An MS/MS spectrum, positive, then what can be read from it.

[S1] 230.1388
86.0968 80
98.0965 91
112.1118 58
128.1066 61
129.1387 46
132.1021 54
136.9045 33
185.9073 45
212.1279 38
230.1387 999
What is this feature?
Ion formula C11H20NO4+; adduct and structure open. Class: Carboxylic acids and derivatives. Confidence 0.99. Observed at 163 s. Collision energy 32.
Peak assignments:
  86.0968: C5H12N+
  98.0965: C6H12N+
  112.1118: C7H14N+
  128.1066: C7H14NO+
  132.1021: C6H14NO2+ loss of C5H6O2
  212.1279: C11H18NO3+ loss of H2O
  230.1387: precursor
Candidates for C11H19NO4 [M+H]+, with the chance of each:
  0.17 4-methyl-2-(4-oxopentanoylamino)pentanoic acid, CC(=O)CCC(=O)NC(CC(C)C)C(=O)O
  0.83 other

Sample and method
Species: Homo sapiens
Mass spectrometer: Thermo Q Exactive HF-X Orbitrap
This injection: clinical group: low semen quality; birth outcome: Not-live birth; material: seminal plasma; chromatography: Reversed phase; Acquity UPLC HSS T3 C18 (100 x 2.1mm, 1.8um); seminal quality: LSQ
Project: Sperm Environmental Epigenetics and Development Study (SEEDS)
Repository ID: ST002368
